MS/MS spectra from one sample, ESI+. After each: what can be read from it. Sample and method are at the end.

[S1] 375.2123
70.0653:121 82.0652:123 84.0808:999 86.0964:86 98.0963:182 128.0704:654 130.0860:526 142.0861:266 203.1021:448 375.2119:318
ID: Tentative composition C17H31N2O7+. Another ion of the same compound would help confirm this. Estimated probability 0.55. It comes off at 0.7 min.
Peaks:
70.0653: C4H8N+
82.0652: C5H8N+
84.0808: C5H10N+
86.0964: C5H12N+
98.0963: C6H12N+
128.0704: C6H10NO2+
130.0860: C6H12NO2+
142.0861: C7H12NO2+
203.1021: C8H15N2O4+
375.2119: precursor

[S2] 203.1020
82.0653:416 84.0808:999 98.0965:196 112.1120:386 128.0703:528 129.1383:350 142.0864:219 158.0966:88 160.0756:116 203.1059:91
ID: Ion formula C8H15N2O4+; adduct and structure open. Class: Carboxylic acids and derivatives. Estimated probability 1.00. It comes off at 1.2 min.
Peaks:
82.0653: C5H8N+
84.0808: C5H10N+
98.0965: C6H12N+
112.1120: C7H14N+ (CHNO4 lost)
128.0703: C6H10NO2+ (C2H5NO2 lost)
142.0864: C7H12NO2+ (CH3NO2 lost)

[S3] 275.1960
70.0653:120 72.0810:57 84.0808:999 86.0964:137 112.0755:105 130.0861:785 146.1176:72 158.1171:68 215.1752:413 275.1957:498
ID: C13H27N2O4+; most likely C13H26N2O4 as [M+H]+. No structure assigned. Class: Carboxylic acids and derivatives. Estimated probability 0.87. It comes off at 0.5 min.
Peaks:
70.0653: C4H8N+
72.0810: C4H10N+
84.0808: C5H10N+
86.0964: C5H12N+
112.0755: C6H10NO+
130.0861: C6H12NO2+
146.1176: C7H16NO2+
158.1171: C8H16NO2+
215.1752: C11H23N2O2+ (C2H4O2 lost)
275.1957: precursor

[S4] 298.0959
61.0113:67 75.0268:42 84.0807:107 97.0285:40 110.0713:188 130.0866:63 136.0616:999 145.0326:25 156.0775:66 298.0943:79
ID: C11H15N5O3S, [M+H]+: 5'-methylthioadenosine or an isomer (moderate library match). n1cnc(N)c2ncn(C3OC(CSC)C(O)C3O)c12. Compound class: 5-deoxyribonucleosides. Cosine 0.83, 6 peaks. It comes off at 1.0 min.
Peaks:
61.0113: C2H5S+
75.0268: C3H7S+
97.0285: C5H5O2+
136.0616: C5H6N5+
145.0326: C6H9O2S+
298.0943: precursor

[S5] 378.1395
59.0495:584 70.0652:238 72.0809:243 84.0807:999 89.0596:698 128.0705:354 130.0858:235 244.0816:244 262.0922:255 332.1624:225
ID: Ion formula C15H24NO10+; adduct and structure open. Class: Carboxylic acids and derivatives. Estimated probability 0.92. It comes off at 0.5 min.
Peaks:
59.0495: C3H7O+
70.0652: C4H8N+
72.0809: C4H10N+
84.0807: C5H10N+
89.0596: C4H9O2+
128.0705: C6H10NO2+
130.0858: C6H12NO2+
244.0816: C10H14NO6+
262.0922: C10H16NO7+

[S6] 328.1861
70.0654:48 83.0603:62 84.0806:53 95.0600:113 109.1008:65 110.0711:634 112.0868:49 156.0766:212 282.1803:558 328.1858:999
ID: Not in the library, but it fragments like a known compound (CCCCCCCCC(=O)NC(Cc1c[nH]cn1)C(=O)O) offset by +31.9898 = +O2. (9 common, 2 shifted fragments) Formula C15H25N3O5, [M+H]+. Reads as two more oxygens. The formula is firmer than the structure. It comes off at 1.2 min.
Peaks:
70.0654: C4H8N+
83.0603: C4H7N2+
84.0806: C5H10N+
95.0600: C5H7N2+
110.0711: C5H8N3+
112.0868: C5H10N3+
156.0766: C6H10N3O2+
282.1803: C14H24N3O3+ (CH2O2 lost)
328.1858: precursor

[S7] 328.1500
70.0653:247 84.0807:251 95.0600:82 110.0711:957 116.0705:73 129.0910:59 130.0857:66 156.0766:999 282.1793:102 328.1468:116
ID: Tentative composition C14H22N3O6+. Estimated probability 0.61. It comes off at 0.5 min.
Peaks:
70.0653: C4H8N+
84.0807: C5H10N+
95.0600: C5H7N2+
110.0711: C5H8N3+
116.0705: C5H10NO2+
129.0910: C7H13O2+
130.0857: C6H12NO2+
156.0766: C6H10N3O2+
328.1468: precursor

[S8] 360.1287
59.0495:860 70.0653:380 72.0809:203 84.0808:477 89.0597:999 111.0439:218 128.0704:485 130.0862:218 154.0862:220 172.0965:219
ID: Tentative composition C15H22NO9+. Another ion of the same compound would help confirm this. Estimated probability 0.84. It comes off at 0.5 min.
Peaks:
59.0495: C3H7O+
70.0653: C4H8N+
72.0809: C4H10N+
84.0808: C5H10N+
89.0597: C4H9O2+
111.0439: C6H7O2+
128.0704: C6H10NO2+
130.0862: C6H12NO2+
154.0862: C8H12NO2+
172.0965: C8H14NO3+

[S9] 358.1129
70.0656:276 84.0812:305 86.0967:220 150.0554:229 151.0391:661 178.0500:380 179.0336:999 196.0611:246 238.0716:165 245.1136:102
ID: Ion formula C15H20NO9+; adduct and structure open. Class: Carboxylic acids and derivatives. Estimated probability 1.00. It comes off at 0.9 min.
Peaks:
70.0656: C4H8N+
84.0812: C5H10N+
86.0967: C5H12N+
150.0554: C8H8NO2+
151.0391: C8H7O3+
178.0500: C9H8NO3+
179.0336: C9H7O4+
196.0611: C9H10NO4+
238.0716: C11H12NO5+

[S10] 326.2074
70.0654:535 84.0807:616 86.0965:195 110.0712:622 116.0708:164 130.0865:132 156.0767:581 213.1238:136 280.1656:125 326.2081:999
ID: C16H28N3O4+; most likely C16H27N3O4 as [M+H]+. No structure assigned. Estimated probability 0.95. It comes off at 0.6 min.
Structure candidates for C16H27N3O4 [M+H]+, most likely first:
15% Ile-Pro-Pro, CCC(C)C(N)C(=O)N1CCCC1C(=O)N1CCCC1C(=O)O
13% Leu-Pro-Pro, CC(C)CC(N)C(=O)N1CCCC1C(=O)N1CCCC1C(=O)O
72% other
Peaks:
70.0654: C4H8N+
84.0807: C5H10N+
86.0965: C5H12N+
110.0712: C5H8N3+
116.0708: C5H10NO2+
130.0865: C6H12NO2+
156.0767: C6H10N3O2+
213.1238: C10H17N2O3+
280.1656: C14H22N3O3+ (C2H6O lost)
326.2081: precursor

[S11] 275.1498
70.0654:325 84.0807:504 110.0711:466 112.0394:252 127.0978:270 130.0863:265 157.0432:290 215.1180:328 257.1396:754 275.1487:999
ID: Ion formula C14H19N4O2+; adduct and structure open. Estimated probability 0.97. It comes off at 0.7 min.
Peaks:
70.0654: C4H8N+
84.0807: C5H10N+
110.0711: C5H8N3+
112.0394: C5H6NO2+
127.0978: C5H11N4+
130.0863: C6H12NO2+
215.1180: C13H15N2O+ (CH4N2O lost)
257.1396: C14H17N4O+ (H2O lost)
275.1487: precursor

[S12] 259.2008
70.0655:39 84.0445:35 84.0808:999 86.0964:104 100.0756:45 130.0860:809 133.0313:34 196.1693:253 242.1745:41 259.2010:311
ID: Level 3: related to the [M+H]+ ion of Lys-C8:0, CCCCCCCC(=O)NC(CCCCN)C(=O)O, with -CH2 (-14.0157 Da). 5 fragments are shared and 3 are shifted. That gives C13H26N2O3 ([M+H]+). Most simply one CH2 fewer (demethylated form or lower homolog), position undetermined. The link is tentative. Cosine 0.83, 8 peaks. It comes off at 0.8 min.
Peaks:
70.0655: C4H8N+
84.0445: C4H6NO+
84.0808: C5H10N+
86.0964: C5H12N+
130.0860: C6H12NO2+
196.1693: C12H22NO+ (CH5NO2 lost)
242.1745: C13H24NO3+ (NH3 lost)
259.2010: precursor

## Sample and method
Organism: Mus musculus
Mass spectrometer: Q Exactive
Sample: strain: C57BL/6N; material: stool; sleep: ad libitum; latitude and longitude as deposited: 42.06 N, 87.67 W; extract: methanol-water (1:1); time: post stress; treatment: MV; method: C18 reverse phase, positive mode, Q Exactive
Title: ONR Primary - Stool
